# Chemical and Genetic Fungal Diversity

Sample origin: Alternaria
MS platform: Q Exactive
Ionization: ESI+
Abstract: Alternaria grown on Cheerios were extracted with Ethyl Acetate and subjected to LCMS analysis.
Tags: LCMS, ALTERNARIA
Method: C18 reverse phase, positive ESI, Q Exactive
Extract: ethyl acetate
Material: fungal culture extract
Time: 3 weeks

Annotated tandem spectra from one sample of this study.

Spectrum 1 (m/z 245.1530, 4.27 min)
s (33-100%)	161.0957 [C11H13O+ loss of C5H8O]	201.1269 [C14H17O+ loss of C2H4O]	209.1319 [C16H17+ loss of 2 H2O]	227.1424 [C16H19O+ loss of H2O]	245.1528 [precursor]
m (8-33%)	119.0853 [C9H11+]	143.0851 [C11H11+]	157.1008 [C12H13+ loss of C4H8O2]	159.1164 [C12H15+ loss of C4H6O2]	167.0878	169.1006 [C13H13+ loss of C3H8O2]	171.1163 [C13H15+ loss of C3H6O2]	175.1117 [C12H15O+ loss of C4H6O]	183.1164 [C14H15+ loss of C2H6O2]	185.1320 [C14H17+ loss of C2H4O2]	187.1118 [C13H15O+ loss of C3H6O]	194.1087 [C15H14+•]	199.1478 [C15H19+ loss of CH2O2]
w (0-8%)	70.0650	120.0806	200.1059	227.1092
Call: Precursor ion composition C16H21O2+; no structure assigned.

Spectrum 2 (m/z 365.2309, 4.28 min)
s (33-100%)	81.0697 [C6H9+]	93.0697 [C7H9+]	95.0489 [C6H7O+]	95.0852 [C7H11+]	107.0853 [C8H11+]	109.1010 [C8H13+]	119.0853 [C9H11+]	121.0645 [C8H9O+]	121.1009 [C9H13+]	123.0437 [C7H7O2+]	135.0801 [C9H11O+]	141.0542 [C7H9O3+]	177.0904 [C11H13O2+]	189.1634 [C14H21+]	201.1271 [C14H17O+]	235.1480 [C18H19+]	249.1670	291.1735	305.1890	319.2043	329.2120	334.2117
Call: C21H33O5+; most likely C21H32O5 as [M+H]+. No structure assigned. Confidence 0.96.

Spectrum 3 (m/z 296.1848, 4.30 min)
s (33-100%)	139.0386 [C7H7O3+]	233.1528 [C15H21O2+ loss of CH5NO2]	251.1271 [C14H19O4+ loss of C2H7N]
m (8-33%)	69.0334 [C4H5O+]	81.0697 [C6H9+]	83.0490 [C5H7O+]	93.0696 [C7H9+]	95.0853 [C7H11+]	97.1010 [C7H13+]	107.0853 [C8H11+]	119.0853 [C9H11+]	121.1009 [C9H13+]	145.1008 [C11H13+]	155.0699 [C8H11O3+]	173.0957	173.1320 [C13H17+]	205.1219 [C13H17O2+ loss of C3H9NO2]	215.1427 [C15H19O+ loss of CH7NO3]	233.1171 [C14H17O3+ loss of C2H9NO]	243.1374 [C16H19O2+ loss of 2 H2O + NH3]	251.1635 [C15H23O3+ loss of CH3NO]	261.1479 [C16H21O3+ loss of H2O + NH3]
Call: C16H26NO4+; most likely C16H22O4 as [M+NH4]+. No structure assigned. Confidence 0.95.
Ranked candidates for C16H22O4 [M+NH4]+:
- CC(C)C1=CC2OOC1C1C2OC(=O)C12CCCCC2, p=0.07
- Coibanol A, C=C(C)C1CCC2(C)OC3=C(CC12)C(=O)C(O)CC3O, p=0.03
- not listed, p=0.90

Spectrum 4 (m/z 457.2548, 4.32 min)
s (33-100%)	457.2566 [precursor]
m (8-33%)	137.0594 [C8H9O2+]	191.0673 [C9H12NaO3+]	192.0750	301.1400 [C16H22NaO4+]
w (0-8%)	93.0308 [C4H6NaO+]	107.0477	123.0548	161.0573 [C8H10NaO2+]	177.0882 [C9H14NaO2+]	178.0961	273.1451	302.1472 [C16H23NaO4+•]	315.1557 [C17H24NaO4+]	346.1734	347.1808 [C18H28NaO5+]	439.2463
Call: C25H38NaO6+; most likely C25H38O6 as [M+Na]+. No structure assigned. Confidence 0.95.

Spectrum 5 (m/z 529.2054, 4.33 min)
s (33-100%)	139.0386 [C7H7O3+]	203.1061 [C13H15O2+]	265.1063 [C14H17O5+]
m (8-33%)	247.0957 [C14H15O4+]
w (0-8%)	83.0489 [C5H7O+]	135.0437	191.1063	219.1009	266.1096
Call: Ion formula C28H33O10+; adduct and structure open. Confidence 0.99.

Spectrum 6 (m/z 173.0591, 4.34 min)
s (33-100%)	117.0696 [C9H9+ loss of C2O2]	145.0644 [C10H9O+ loss of CO]	173.0593 [precursor]
m (8-33%)	131.0489 [C9H7O+ loss of C2H2O]	155.0599
w (0-8%)	67.0542	86.0962	91.0539	103.0540 [C8H7+ loss of C3H2O2]	109.1009	115.0539 [C9H7+ loss of C2H2O2]	118.0728	122.0189	131.0852	145.1010	146.0686	150.0138	158.0722
Call: Ion formula C11H9O2+; adduct and structure open. Confidence 1.00.

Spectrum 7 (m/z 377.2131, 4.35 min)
s (33-100%)	163.0721 [C6H7N6+]	177.0877 [C7H9N6+]	207.0982 [C8H11N6O+]
m (8-33%)	239.1243	269.1348	283.1505 [C11H19N6O3+ loss of C3H10O3]
w (0-8%)	178.0918	208.1016	253.1399
Call: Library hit: COCN(CO)c1nc(N(COC)COC)nc(N(COC)COC)n1; C14H28N6O6; [M+H]+.

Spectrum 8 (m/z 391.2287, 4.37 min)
s (33-100%)	177.0878 [C7H9N6+]	207.0983 [C8H11N6O+]
m (8-33%)	283.1505
w (0-8%)	178.0919	208.1018	253.1399
Call: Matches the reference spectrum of Hexa(methoxymethyl)melamine. Formula C15H30N6O6, ion [M+H]+, structure COCN(COC)c1nc(N(COC)COC)nc(N(COC)COC)n1.

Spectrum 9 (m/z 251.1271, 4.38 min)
s (33-100%)	251.1270 [precursor]
m (8-33%)	83.0489 [C5H7O+]	111.0801 [C7H11O+]	139.0386 [C7H7O3+]	139.0750 [C8H11O2+]	167.0698 [C9H11O3+ loss of C5H8O]	168.0776 [C9H12O3+•]	209.1164 [C12H17O3+ loss of C2H2O]
w (0-8%)	55.0180 [C3H3O+]	79.0541 [C6H7+]	97.0645 [C6H9O+]	121.0645 [C8H9O+]	131.0853 [C10H11+]	135.0800 [C9H11O+]	145.1008 [C11H13+]	159.0801 [C11H11O+ loss of C3H8O3]	173.0956 [C12H13O+ loss of C2H6O3]	190.0984	191.1061 [C12H15O2+ loss of C2H4O2]	205.1218 [C13H17O2+ loss of CH2O2]	208.1088 [C12H16O3+•]	233.1165 [C14H17O3+ loss of H2O]
Call: C14H19O4+; most likely C14H18O4 as [M+H]+. No structure assigned. Confidence 0.97.

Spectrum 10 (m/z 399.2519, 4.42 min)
s (33-100%)	151.0385 [C8H7O3+]	249.0749
m (8-33%)	91.0540 [C7H7+]	92.0573	93.0696 [C7H9+]	95.0853 [C7H11+]	107.0852 [C8H11+]	119.0852 [C9H11+]	135.0801 [C9H11O+]	145.1008 [C11H13+]	157.1007 [C12H13+]	159.1163 [C12H15+]	183.1163 [C14H15+]	185.1320 [C14H17+]	209.1317 [C16H17+]	211.1475 [C16H19+]	223.1475 [C17H19+]	231.0645 [C13H11O4+]	241.1579 [C17H21O+]	363.2309 [C25H31O2+ loss of 2 H2O]	381.2419 [C25H33O3+ loss of H2O]
w (0-8%)	171.1163 [C13H15+]
Call: Ion formula C25H35O4+; adduct and structure open. Confidence 0.98.

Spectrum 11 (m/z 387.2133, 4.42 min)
s (33-100%)	247.1662 [C14H24NaO2+]	387.2130 [precursor]
w (0-8%)	95.0853	139.0727 [C6H12NaO2+]	163.0361 [C7H8NaO3+]	248.1698	264.2314	282.2421	328.2471
Call: C21H32NaO5+; most likely C21H32O5 as [M+Na]+. No structure assigned. Confidence 0.94.
Ranked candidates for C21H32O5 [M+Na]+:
- Talarolutin B, CC1CC(=O)C2=C(O1)OC1(C)CCC3C(C)(C)C(O)CC(O)C3(C)C1C2, p=0.21
- Tricycloalternarene 6a, CC(CCC(O)C(C)(C)O)C1=CCC2(C)OC3=C(CC12)C(=O)CCC3O, p=0.11
- Tricycloalternarene E, CC(CO)CCCC(C)C1=CCC2(C)OC3=C(CC12O)C(=O)C(O)CC3, p=0.11
- Tricycloalternarene 6b, CC(CCC(O)C(C)(C)O)C1=CCC2(C)OC3=C(CC12)C(=O)C(O)CC3, p=0.08
- not listed, p=0.49

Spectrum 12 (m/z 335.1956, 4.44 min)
s (33-100%)	134.0961 [C9H12N+]	180.1014 [C10H14NO2+]
m (8-33%)	86.0961 [C5H12N+]	128.1066 [C7H14NO+]
w (0-8%)	135.0995	156.1015	175.1113	181.1048
Call: Ion formula C18H27N2O4+; adduct and structure open. Likely class: Carboxylic acids and derivatives. Confidence 1.00.

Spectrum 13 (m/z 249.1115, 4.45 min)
s (33-100%)	83.0489 [C5H7O+]	139.0386 [C7H7O3+]	249.1112 [precursor]
m (8-33%)	105.0696 [C8H9+]	109.0645 [C7H9O+]	135.0801 [C9H11O+]	137.0594 [C8H9O2+]	139.0749 [C8H11O2+]	143.0850 [C11H11+]	145.1008 [C11H13+]	161.0956 [C11H13O+ loss of C3H4O3]	171.0799 [C12H11O+ loss of C2H6O3]	173.0956 [C12H13O+ loss of C2H4O3]	189.0906 [C12H13O2+ loss of C2H4O2]	203.1064 [C13H15O2+ loss of CH2O2]	205.0855 [C12H13O3+ loss of C2H4O]	205.1217 [C13H17O2+ loss of CO2]	207.1008 [C12H15O3+ loss of C2H2O]	221.1166 [C13H17O3+ loss of CO]	231.0649	231.1009 [C14H15O3+ loss of H2O]	231.1367
Call: Ion formula C14H17O4+; adduct and structure open. Confidence 1.00.

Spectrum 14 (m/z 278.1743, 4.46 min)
s (33-100%)	215.1424 [C15H19O+ loss of CH5NO2]	243.1373 [C16H19O2+ loss of H2O + NH3]
m (8-33%)	197.1319 [C15H17+ loss of CH7NO3]	216.1458	278.1743 [precursor]
w (0-8%)	81.0697 [C6H9+]	95.0852 [C7H11+]	107.0853	157.1006 [C12H13+]	199.1112 [C14H15O+ loss of C2H9NO2]	201.1269 [C14H17O+ loss of C2H7NO2]	225.1266 [C16H17O+ loss of 2 H2O + NH3]	244.1406
Call: C16H24NO3+; most likely C16H20O3 as [M+NH4]+. No structure assigned. Confidence 0.99.

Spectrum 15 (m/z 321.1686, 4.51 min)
s (33-100%)	121.1008 [C9H13+]	123.0436 [C7H7O2+]	163.1112 [C11H15O+]	181.1217 [C11H17O2+]	267.1371 [C18H19O2+ loss of 3 H2O]	285.1476 [C18H21O3+ loss of 2 H2O]	303.1580 [C18H23O4+ loss of H2O]	321.1682 [precursor]
m (8-33%)	95.0488 [C6H7O+]	119.0852 [C9H11+]	141.0542 [C7H9O3+]	145.1007 [C11H13+]	161.0956 [C11H13O+]	175.1112 [C12H15O+]	179.1061 [C11H15O2+]	221.1323 [C17H17+]	225.1266 [C16H17O+ loss of C2H8O4]	239.1423 [C17H19O+ loss of CH6O4]	243.1373 [C16H19O2+ loss of C2H6O3]	249.1266 [C18H17O+ loss of H8O4]	257.1528 [C17H21O2+ loss of CH2O2 + H2O]
w (0-8%)	304.1613
Call: C18H25O5+; most likely C18H24O5 as [M+H]+. No structure assigned. Confidence 0.97.
Ranked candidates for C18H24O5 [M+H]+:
- CC12CCC3C(CCC4(O)C(O)C(=O)C=CC34O)C1CCC2=O, p=0.04
- Tricycloalternarene L, CC(CCC(=O)O)C1=CCC2(C)OC3=C(CC12)C(=O)CCC3O, p=0.03
- Tricycloalternarene a, CC(CCC(=O)O)C1=CCC2(C)OC3=C(CC12)C(=O)C(O)CC3, p=0.03
- not listed, p=0.90

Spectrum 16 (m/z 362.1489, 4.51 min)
s (33-100%)	130.0648 [C9H8N+]	188.0701 [C11H10NO2+]
m (8-33%)	159.0913 [C10H11N2+]	177.0879	185.0705 [C11H9N2O+]	205.0967 [C11H13N2O2+]
w (0-8%)	123.0437	131.0682	136.0754	145.1010	146.0596 [C9H8NO+]	163.0723	165.0541	182.0804	187.1480	189.0734	207.0984	271.1224 [C19H15N2+ loss of C2H5NO3]	316.1441 [C20H18N3O+ loss of CH2O2]
Call: [M+H]+ of C21H19N3O3. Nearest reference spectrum Indole-3-acetyl-L-tryptophan, c1[nH]c2ccccc2c1CC(=O)NC(Cc1c[nH]c2ccccc12)C(=O)O; the fit is partial, so an isomer is as likely.

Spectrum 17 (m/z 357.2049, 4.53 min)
s (33-100%)	201.1268 [C14H17O+]	227.1423 [C16H19O+]	245.1528 [C16H21O2+]
m (8-33%)	85.0645 [C5H9O+]	113.0593 [C6H9O2+]	133.1008 [C10H13+]	157.1007 [C12H13+]	161.0956 [C11H13O+]	171.1163 [C13H15+]	183.1163 [C14H15+]	185.1320 [C14H17+]	199.1476 [C15H19+]	209.1318 [C16H17+]	228.1457	297.1838 [C20H25O2+ loss of C2H4O2]	357.2058 [precursor]
w (0-8%)	159.1163 [C12H15+]	169.1006 [C13H13+]	173.0955 [C12H13O+]	175.1113 [C12H15O+]	203.1425 [C14H19O+]	339.1940 [C22H27O3+ loss of H2O]
Call: Ion formula C22H29O4+; adduct and structure open. Confidence 0.99.

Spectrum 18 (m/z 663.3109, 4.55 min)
s (33-100%)	343.1503 [C18H24NaO5+]
m (8-33%)	163.0361 [C7H8NaO3+]	203.1037 [C11H16NaO2+]	344.1538
Call: Ion formula C36H48NaO10+; adduct and structure open. Confidence 0.92.

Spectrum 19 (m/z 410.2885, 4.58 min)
s (33-100%)	329.2101 [C21H29O3+ loss of C2H11NO2]	347.2206 [C21H31O4+ loss of C2H9NO]
m (8-33%)	109.1009 [C8H13+]	119.0852 [C9H11+]	123.0437 [C7H7O2+]	141.0543 [C7H9O3+]	189.1633 [C14H21+]	221.1161 [C13H17O3+]	245.1038	311.1996 [C21H27O2+ loss of C2H13NO3]	330.2135	339.1816	339.6832	348.2240	365.2325 [C21H33O5+ loss of C2H7N]
w (0-8%)	95.0488 [C6H7O+]	95.0853 [C7H11+]	121.1008 [C9H13+]	147.1163 [C11H15+]	187.1476 [C14H19+]	203.1062 [C13H15O2+]	293.1883 [C21H25O+]
Call: C23H40NO5+; most likely C23H36O5 as [M+NH4]+. No structure assigned. Likely class: Prenol lipids. Confidence 0.95.

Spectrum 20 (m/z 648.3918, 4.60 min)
s (33-100%)	648.3917 [precursor]
m (8-33%)	534.3247 [C25H45N5NaO6+]
w (0-8%)	70.0650 [C4H8N+]	100.1118 [C6H14N+]	184.1327 [C10H18NO2+]	197.0892 [C7H14N2NaO3+]	212.1275 [C11H18NO3+]	235.1412 [C11H20N2NaO2+]	251.1358 [C11H20N2NaO3+]	264.1676 [C12H23N3NaO2+]	319.1981 [C16H28N2NaO3+]	324.1882 [C14H27N3NaO4+]	360.2243	365.2032	376.2194 [C18H31N3NaO4+]	378.2350	430.3017	437.2723 [C20H38N4NaO5+]	474.2923	535.3282	559.3443 [C28H48N4NaO6+ loss of C3H7NO2]	562.3204
Call: C31H55N5NaO8+; most likely C31H55N5O8 as [M+Na]+. No structure assigned. Likely class: Peptidomimetics. Confidence 0.98.

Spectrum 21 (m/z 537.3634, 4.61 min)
s (33-100%)	100.1118 [C6H14N+]	182.1171 [C10H16NO2+]	184.1327 [C10H18NO2+]	212.1275 [C11H18NO3+]
m (8-33%)	70.0650 [C4H8N+]	452.3107 [C24H42N3O5+ loss of C4H7NO]	537.3635 [precursor]
w (0-8%)	58.0653 [C3H8N+]	213.1308	297.2165	325.2112 [C17H29N2O4+]	382.2687 [C20H36N3O4+]	410.2636
Call: C28H49N4O6+; most likely C28H48N4O6 as [M+H]+. No structure assigned. Likely class: Peptidomimetics. Confidence 0.93.

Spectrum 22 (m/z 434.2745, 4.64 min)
s (33-100%)	134.0960 [C9H12N+]	143.0811 [C6H11N2O2+]	304.1646 [C16H22N3O3+]	417.2480 [C22H33N4O4+ loss of NH3]
m (8-33%)	58.0653 [C3H8N+]	115.0863 [C5H11N2O+]	219.1124 [C12H15N2O2+]	238.1543 [C12H20N3O2+]	256.1647 [C12H22N3O3+]	329.1854 [C19H25N2O3+]	418.2515
w (0-8%)	135.0996	162.0908 [C10H12NO+]	171.1488 [C9H19N2O+]	180.1016 [C10H14NO2+]	199.1439 [C10H19N2O2+]	210.1596 [C11H20N3O+]	247.1802 [C15H23N2O+]	272.2085	275.1740	305.1687	314.1858 [C18H24N3O2+]
Call: C22H36N5O4+; most likely C22H32N4O4 as [M+NH4]+. No structure assigned. Likely class: Carboxylic acids and derivatives. Confidence 0.99.

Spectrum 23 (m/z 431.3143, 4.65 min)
s (33-100%)	253.1944 [C19H25+]	271.2049 [C19H27O+]	413.3037
m (8-33%)	121.1009 [C9H13+]	157.1007 [C12H13+]	272.2083	355.2617	431.3141 [precursor]
w (0-8%)	85.0646	107.0853 [C8H11+]	109.1009 [C8H13+]	113.0594	133.1007 [C10H13+]	145.1007 [C11H13+]	147.1164 [C11H15+]	159.1163 [C12H15+]	171.1163 [C13H15+]	175.1113 [C12H15O+]	197.1320 [C15H17+]	214.1069	254.1975	414.3073
Call: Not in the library, but it fragments like diosgenin (CC1CCC2(OC1)OC1CC3C4CC=C5CC(O)CCC5(C)C4CCC3(C)C1C2C) offset by +15.9949 = +O. (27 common, 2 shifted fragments) Ion C27H43O4+, neutral C27H42O4. The scaffold is a hypothesis.

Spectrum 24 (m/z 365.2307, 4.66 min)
s (33-100%)	109.1010 [C8H13+]	123.0437 [C7H7O2+]	141.0543 [C7H9O3+]	189.1633 [C14H21+]	221.1161 [C13H17O3+]	329.2101 [C21H29O3+ loss of 2 H2O]	347.2208 [C21H31O4+ loss of H2O]
m (8-33%)	81.0697 [C6H9+]	95.0489 [C6H7O+]	95.0853 [C7H11+]	107.0852 [C8H11+]	119.0852 [C9H11+]	121.1008 [C9H13+]	133.1008 [C10H13+]	145.1008 [C11H13+]	147.1165 [C11H15+]	187.1477 [C14H19+]	203.1060 [C13H15O2+]	225.1268	293.1893 [C21H25O+ loss of H8O4]	311.1996 [C21H27O2+ loss of 3 H2O]	319.1693
Call: Ion formula C21H33O5+; adduct and structure open. Confidence 1.00.

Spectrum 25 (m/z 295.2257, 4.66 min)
s (33-100%)	67.0542 [C5H7+]	71.0854 [C5H11+]	81.0697 [C6H9+]	93.0697 [C7H9+]	95.0853 [C7H11+]	99.0802 [C6H11O+]	107.0853 [C8H11+]	109.1009 [C8H13+]	151.1113 [C10H15O+]	277.2155 [C18H29O2+ loss of H2O]	295.2261 [precursor]
m (8-33%)	69.0698 [C5H9+]	79.0540 [C6H7+]	83.0853 [C6H11+]	97.1010 [C7H13+]	111.0802 [C7H11O+]	121.1009 [C9H13+]	125.0958 [C8H13O+]	133.1009 [C10H13+]	135.1164 [C10H15+]	147.1165 [C11H15+]	249.0573
Call: Ion formula C18H31O3+; adduct and structure open. Confidence 1.00.
